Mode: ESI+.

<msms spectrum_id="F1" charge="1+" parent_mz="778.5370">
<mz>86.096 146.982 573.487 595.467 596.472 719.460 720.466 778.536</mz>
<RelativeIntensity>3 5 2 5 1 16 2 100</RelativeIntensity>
<ann>"C5H12N+" "C2H5NaO4P+" "" "" "" "C39H69NaO8P+ loss of C3H9N" "" "precursor"</ann>
</msms>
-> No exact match. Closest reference: PC 34:1 ([M+Na]+ 782.5670), shifted by -4.0313 (-H4). So [M+Na]+ of C42H78NO8P. Reads as four fewer hydrogens (two more double bonds or rings). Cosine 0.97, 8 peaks.

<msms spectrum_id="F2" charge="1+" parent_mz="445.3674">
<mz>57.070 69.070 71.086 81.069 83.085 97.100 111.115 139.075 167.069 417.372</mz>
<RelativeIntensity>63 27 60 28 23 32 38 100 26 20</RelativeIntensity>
<ann>"C4H9+" "C5H9+" "C5H11+" "C6H9+" "C6H11+" "C7H13+" "" "C8H11O2+" "" "C28H49O2+ loss of CO"</ann>
</msms>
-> Best ion formula, uncertain: C29H49O3+.

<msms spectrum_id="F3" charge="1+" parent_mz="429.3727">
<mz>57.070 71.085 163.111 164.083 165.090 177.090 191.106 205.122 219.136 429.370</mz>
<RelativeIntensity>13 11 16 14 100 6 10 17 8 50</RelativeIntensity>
<ann>"C4H9+" "C5H11+" "C11H15O+" "C10H12O2+•" "C10H13O2+" "C11H13O2+" "C12H15O2+" "C13H17O2+" "" "precursor"</ann>
</msms>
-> Ion formula C29H49O2+; adduct and structure open. Likely class: Prenol lipids.
Possible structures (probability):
  Cc1c(C)c2c(c(C)c1O)C=CC(C)(CCCC(C)CCCC(C)CCCC(C)C)O2 as [M+H]+: 0.12
  Tocopherylquinone, CC1=C(C)C(=O)C(CCC(C)(O)CCCC(C)CCCC(C)CCCC(C)C)=C(C)C1=O as [M+H-H2O]+: 0.09
  Cc1c(C)c2c(c(C)c1O)CCC(C)(CCCC(C)CCCC(C)CCCC(C)(C)O)O2 as [M+H-H2O]+: 0.04
  13-hydroxy-alpha-tocopherol, Cc1c(C)c2c(c(C)c1O)CCC(C)(CCCC(C)CCCC(C)CCCC(C)CO)O2 as [M+H-H2O]+: 0.03
  other: 0.72

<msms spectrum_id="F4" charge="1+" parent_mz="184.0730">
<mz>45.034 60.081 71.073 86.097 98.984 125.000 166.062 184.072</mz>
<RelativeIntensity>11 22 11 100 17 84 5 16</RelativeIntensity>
<ann>"C2H5O+" "C3H10N+" "" "C5H12N+ loss of H3PO4" "H4O4P+ loss of C5H11N" "C2H6O4P+ loss of C3H9N" "C5H13NO3P+ loss of H2O" "precursor"</ann>
</msms>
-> Ion formula C5H15NO4P+; adduct and structure open.

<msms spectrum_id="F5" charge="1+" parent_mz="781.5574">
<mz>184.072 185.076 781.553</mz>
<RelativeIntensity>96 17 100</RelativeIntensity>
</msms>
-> Unknown.

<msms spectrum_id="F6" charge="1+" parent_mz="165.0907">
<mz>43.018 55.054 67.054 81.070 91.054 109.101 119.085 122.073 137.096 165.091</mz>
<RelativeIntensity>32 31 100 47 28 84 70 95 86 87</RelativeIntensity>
<ann>"C2H3O+" "C4H7+" "C5H7+ loss of C5H6O2" "C6H9+ loss of C4H4O2" "C7H7+ loss of C3H6O2" "C8H13+ loss of C2O2" "C9H11+ loss of CH2O2" "C8H10O+•" "C9H13O+ loss of CO" "precursor"</ann>
</msms>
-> Ion formula C10H13O2+; adduct and structure open.

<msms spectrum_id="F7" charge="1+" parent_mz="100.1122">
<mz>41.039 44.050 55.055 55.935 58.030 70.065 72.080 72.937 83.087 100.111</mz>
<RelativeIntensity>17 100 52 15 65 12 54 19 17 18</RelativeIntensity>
<ann>"C3H5+ loss of C3H9N" "C2H6N+ loss of C4H8" "C4H7+ loss of C2H7N" "" "" "C4H8N+ loss of C2H6" "C4H10N+ loss of C2H4" "" "" "precursor"</ann>
</msms>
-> Likely formula C6H13N ([M+H]+, ion C6H14N+).
Possible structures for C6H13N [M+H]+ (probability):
  CC1CCCCN1: 0.13
  Cyclohexylamine, NC1CCCCC1: 0.06
  2,5-dimethylpyrrolidine, CC1CCC(C)N1: 0.03
  other: 0.78

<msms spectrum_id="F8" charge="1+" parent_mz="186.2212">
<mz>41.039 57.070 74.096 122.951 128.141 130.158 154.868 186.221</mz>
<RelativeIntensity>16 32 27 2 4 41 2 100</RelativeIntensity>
<ann>"C3H5+" "C4H9+" "C4H12N+" "" "" "C8H20N+ loss of C4H8" "" "precursor"</ann>
</msms>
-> Ion formula C12H28N+; adduct and structure open. Likely class: Organonitrogen compounds.

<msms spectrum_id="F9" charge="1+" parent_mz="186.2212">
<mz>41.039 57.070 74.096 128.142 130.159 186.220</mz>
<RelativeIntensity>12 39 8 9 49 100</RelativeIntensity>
<ann>"C3H5+" "C4H9+" "C4H12N+" "" "C8H20N+ loss of C4H8" "precursor"</ann>
</msms>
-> Ion formula C12H28N+; adduct and structure open. Likely class: Organonitrogen compounds.

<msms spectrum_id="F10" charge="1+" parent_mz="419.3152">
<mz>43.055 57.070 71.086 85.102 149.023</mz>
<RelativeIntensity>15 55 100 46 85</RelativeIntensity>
<ann>"C3H7+" "C4H9+" "C5H11+" "C6H13+" "C8H5O3+"</ann>
</msms>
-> Bis(3,5,5-trimethylhexyl) phthalate, C26H42O4, [M+H]+, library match (level 2). SMILES CC(CCOC(=O)c1ccccc1C(=O)OCCC(C)CC(C)(C)C)CC(C)(C)C Alternative with the same formula: Maxacalcitol (C=C1C(=CC=C2CCCC3(C)C2CCC3C(C)OCCC(C)(C)O)CC(O)CC1O).

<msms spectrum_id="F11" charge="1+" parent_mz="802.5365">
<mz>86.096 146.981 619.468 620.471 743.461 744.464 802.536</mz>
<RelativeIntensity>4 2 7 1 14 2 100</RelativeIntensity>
<ann>"C5H12N+" "C2H5NaO4P+" "" "" "C41H69NaO8P+ loss of C3H9N" "" "precursor"</ann>
</msms>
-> [M+Na]+ of PC 36:5, C44H78NO8P.

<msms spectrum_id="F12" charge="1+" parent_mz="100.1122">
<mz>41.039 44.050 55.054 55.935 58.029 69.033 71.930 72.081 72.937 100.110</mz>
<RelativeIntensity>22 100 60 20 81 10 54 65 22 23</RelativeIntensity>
<ann>"C3H5+ loss of C3H9N" "C2H6N+ loss of C4H8" "C4H7+ loss of C2H7N" "" "" "" "" "C4H10N+ loss of C2H4" "" ""</ann>
</msms>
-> Likely formula C6H13N ([M+H]+, ion C6H14N+).
Possible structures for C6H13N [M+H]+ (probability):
  CC1CCCCN1: 0.13
  Cyclohexylamine, NC1CCCCC1: 0.06
  2,5-dimethylpyrrolidine, CC1CCC(C)N1: 0.03
  other: 0.78

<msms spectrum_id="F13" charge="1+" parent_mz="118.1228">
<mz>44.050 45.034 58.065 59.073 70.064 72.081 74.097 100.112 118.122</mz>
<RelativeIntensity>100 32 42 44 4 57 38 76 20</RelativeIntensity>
<ann>"C2H6N+ loss of C4H10O" "C2H5O+ loss of C4H11N" "C3H8N+ loss of C3H8O" "" "C4H8N+ loss of C2H8O" "C4H10N+ loss of C2H6O" "C4H12N+ loss of C2H4O" "C6H14N+ loss of H2O" "precursor"</ann>
</msms>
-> C6H15NO, seen as [M+H]+. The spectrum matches N,N-Diethylethanolamine, CCN(CC)CCO (MSI level 2). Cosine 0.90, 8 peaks.

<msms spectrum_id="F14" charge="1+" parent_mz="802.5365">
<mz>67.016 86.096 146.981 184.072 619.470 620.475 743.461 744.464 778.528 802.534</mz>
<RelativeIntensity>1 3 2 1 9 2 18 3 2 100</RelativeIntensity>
<ann>"C2H4NaO+" "C5H12N+" "C2H5NaO4P+" "" "" "" "C41H69NaO8P+ loss of C3H9N" "" "" "precursor"</ann>
</msms>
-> [M+Na]+ of PC 36:5, C44H78NO8P.

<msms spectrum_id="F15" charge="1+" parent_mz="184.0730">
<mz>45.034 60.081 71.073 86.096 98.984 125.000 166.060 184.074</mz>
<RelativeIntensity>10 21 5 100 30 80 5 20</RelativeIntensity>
<ann>"C2H5O+" "C3H10N+" "" "C5H12N+ loss of H3PO4" "H4O4P+ loss of C5H11N" "C2H6O4P+ loss of C3H9N" "" "precursor"</ann>
</msms>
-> Ion formula C5H15NO4P+; adduct and structure open.

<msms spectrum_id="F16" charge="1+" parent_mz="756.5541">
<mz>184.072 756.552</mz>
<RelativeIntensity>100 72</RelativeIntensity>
<ann>"C5H15NO4P+" "precursor"</ann>
</msms>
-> Likely formula C42H78NO8P ([M+H]+, ion C42H79NO8P+). Likely class: Glycerophospholipids.

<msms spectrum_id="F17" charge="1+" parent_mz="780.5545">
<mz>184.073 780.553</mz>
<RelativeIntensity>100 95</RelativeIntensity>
<ann>"C5H15NO4P+" "precursor"</ann>
</msms>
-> Likely formula C44H78NO8P ([M+H]+, ion C44H79NO8P+).

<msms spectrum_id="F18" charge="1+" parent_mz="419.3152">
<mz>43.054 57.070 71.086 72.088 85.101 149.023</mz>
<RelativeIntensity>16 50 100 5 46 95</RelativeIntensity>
<ann>"C3H7+" "C4H9+" "C5H11+" "" "C6H13+" "C8H5O3+"</ann>
</msms>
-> C26H42O4, seen as [M+H]+. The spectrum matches Bis(3,5,5-trimethylhexyl) phthalate, CC(CCOC(=O)c1ccccc1C(=O)OCCC(C)CC(C)(C)C)CC(C)(C)C (MSI level 2). Regioisomers cannot be ruled out by MS2. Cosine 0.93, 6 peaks.

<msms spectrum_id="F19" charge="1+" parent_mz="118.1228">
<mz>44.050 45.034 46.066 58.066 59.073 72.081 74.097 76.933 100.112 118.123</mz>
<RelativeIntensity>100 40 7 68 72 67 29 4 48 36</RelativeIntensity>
<ann>"C2H6N+ loss of C4H10O" "C2H5O+ loss of C4H11N" "" "C3H8N+ loss of C3H8O" "" "C4H10N+ loss of C2H6O" "C4H12N+ loss of C2H4O" "" "C6H14N+ loss of H2O" "precursor"</ann>
</msms>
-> Level 2: N,N-Diethylethanolamine | C6H15NO | [M+H]+ | CCN(CC)CCO. Compound class: Organic nitrogen compounds / Organonitrogen compounds. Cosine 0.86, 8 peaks.

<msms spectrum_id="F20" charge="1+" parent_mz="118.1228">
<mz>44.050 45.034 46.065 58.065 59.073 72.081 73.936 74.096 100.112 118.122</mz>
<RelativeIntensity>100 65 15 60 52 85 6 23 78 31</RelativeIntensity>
<ann>"C2H6N+ loss of C4H10O" "C2H5O+ loss of C4H11N" "C2H8N+ loss of C4H8O" "C3H8N+ loss of C3H8O" "" "C4H10N+ loss of C2H6O" "" "C4H12N+ loss of C2H4O" "C6H14N+ loss of H2O" "precursor"</ann>
</msms>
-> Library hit: N,N-Diethylethanolamine; C6H15NO; [M+H]+; CCN(CC)CCO. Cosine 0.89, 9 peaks.

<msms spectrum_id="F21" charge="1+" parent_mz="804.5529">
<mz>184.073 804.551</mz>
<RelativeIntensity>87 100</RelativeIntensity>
<ann>"C5H15NO4P+" "precursor"</ann>
</msms>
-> phosphatidylcholine; PC 38:7; C46H78NO8P; [M+H]+.

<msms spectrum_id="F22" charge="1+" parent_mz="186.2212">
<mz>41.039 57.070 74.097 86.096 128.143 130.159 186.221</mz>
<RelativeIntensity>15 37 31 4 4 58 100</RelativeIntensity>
<ann>"" "C4H9+" "C4H12N+" "C5H12N+" "C8H18N+ loss of C4H10" "C8H20N+ loss of C4H8" "precursor"</ann>
</msms>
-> [M+H]+, C12H27N, CCCCN(CCCC)CCCC, Tributylamine [level 2]. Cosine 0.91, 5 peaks.

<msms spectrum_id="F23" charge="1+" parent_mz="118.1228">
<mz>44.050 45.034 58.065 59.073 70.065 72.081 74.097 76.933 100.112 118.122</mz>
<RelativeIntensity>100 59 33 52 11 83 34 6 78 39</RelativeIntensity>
<ann>"C2H6N+ loss of C4H10O" "C2H5O+ loss of C4H11N" "C3H8N+ loss of C3H8O" "" "C4H8N+ loss of C2H8O" "C4H10N+ loss of C2H6O" "C4H12N+ loss of C2H4O" "" "C6H14N+ loss of H2O" "precursor"</ann>
</msms>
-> C6H15NO, seen as [M+H]+. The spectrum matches N,N-Diethylethanolamine, CCN(CC)CCO (MSI level 2). (Organonitrogen compounds). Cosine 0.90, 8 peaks.

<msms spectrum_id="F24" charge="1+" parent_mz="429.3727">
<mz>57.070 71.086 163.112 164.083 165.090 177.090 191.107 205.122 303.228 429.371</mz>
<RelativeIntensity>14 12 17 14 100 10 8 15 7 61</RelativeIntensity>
<ann>"C4H9+" "C5H11+" "C11H15O+" "C10H12O2+•" "C10H13O2+" "C11H13O2+" "C12H15O2+" "C13H17O2+" "" "precursor"</ann>
</msms>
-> Ion formula C29H49O2+; adduct and structure open. Likely class: Prenol lipids.
Possible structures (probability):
  Cc1c(C)c2c(c(C)c1O)C=CC(C)(CCCC(C)CCCC(C)CCCC(C)C)O2 as [M+H]+: 0.12
  Tocopherylquinone, CC1=C(C)C(=O)C(CCC(C)(O)CCCC(C)CCCC(C)CCCC(C)C)=C(C)C1=O as [M+H-H2O]+: 0.09
  Cc1c(C)c2c(c(C)c1O)CCC(C)(CCCC(C)CCCC(C)CCCC(C)(C)O)O2 as [M+H-H2O]+: 0.04
  13-hydroxy-alpha-tocopherol, Cc1c(C)c2c(c(C)c1O)CCC(C)(CCCC(C)CCCC(C)CCCC(C)CO)O2 as [M+H-H2O]+: 0.03
  other: 0.72

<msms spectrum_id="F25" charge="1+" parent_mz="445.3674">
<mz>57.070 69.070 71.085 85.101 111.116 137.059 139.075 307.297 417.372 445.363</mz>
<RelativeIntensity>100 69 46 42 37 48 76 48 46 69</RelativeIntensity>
<ann>"C4H9+" "C5H9+" "C5H11+" "C6H13+" "C8H15+" "C8H9O2+" "C8H11O2+" "C21H39O+" "C28H49O2+ loss of CO" "precursor"</ann>
</msms>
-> Ion formula C29H49O3+; adduct and structure open.

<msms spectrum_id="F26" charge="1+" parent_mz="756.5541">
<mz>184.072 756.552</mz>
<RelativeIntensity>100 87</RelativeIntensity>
<ann>"C5H15NO4P+" "precursor"</ann>
</msms>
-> [M+H]+ of PC 34:3, C42H78NO8P (rule-based lipid annotation).

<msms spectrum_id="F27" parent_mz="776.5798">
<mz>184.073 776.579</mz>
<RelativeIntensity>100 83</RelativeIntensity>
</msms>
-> Unassigned.

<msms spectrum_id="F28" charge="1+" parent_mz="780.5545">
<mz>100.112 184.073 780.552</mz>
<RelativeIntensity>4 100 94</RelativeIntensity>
<ann>"C6H14N+" "C5H15NO4P+" "precursor"</ann>
</msms>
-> Level 3: PC 36:5 | C44H78NO8P | [M+H]+.

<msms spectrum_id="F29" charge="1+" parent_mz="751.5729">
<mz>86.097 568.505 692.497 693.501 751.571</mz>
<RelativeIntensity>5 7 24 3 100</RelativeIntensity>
<ann>"C5H12N+" "" "C38H72NNaO6P+ loss of C3H9N" "" "precursor"</ann>
</msms>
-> [M+Na]+ of SM 36:2;O2, C41H81N2O6P.

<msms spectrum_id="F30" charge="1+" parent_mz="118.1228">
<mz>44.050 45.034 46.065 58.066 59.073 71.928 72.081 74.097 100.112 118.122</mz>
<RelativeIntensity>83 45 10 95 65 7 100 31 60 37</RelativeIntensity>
<ann>"C2H6N+ loss of C4H10O" "C2H5O+ loss of C4H11N" "C2H8N+ loss of C4H8O" "C3H8N+ loss of C3H8O" "" "" "C4H10N+ loss of C2H6O" "C4H12N+ loss of C2H4O" "C6H14N+ loss of H2O" "precursor"</ann>
</msms>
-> Putatively N,N-Diethylethanolamine (C6H15NO, [M+H]+): CCN(CC)CCO. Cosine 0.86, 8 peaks.

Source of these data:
Organism or sample type: Homo sapiens
MS platform: 6545 Q-TOF LC/MS
Study: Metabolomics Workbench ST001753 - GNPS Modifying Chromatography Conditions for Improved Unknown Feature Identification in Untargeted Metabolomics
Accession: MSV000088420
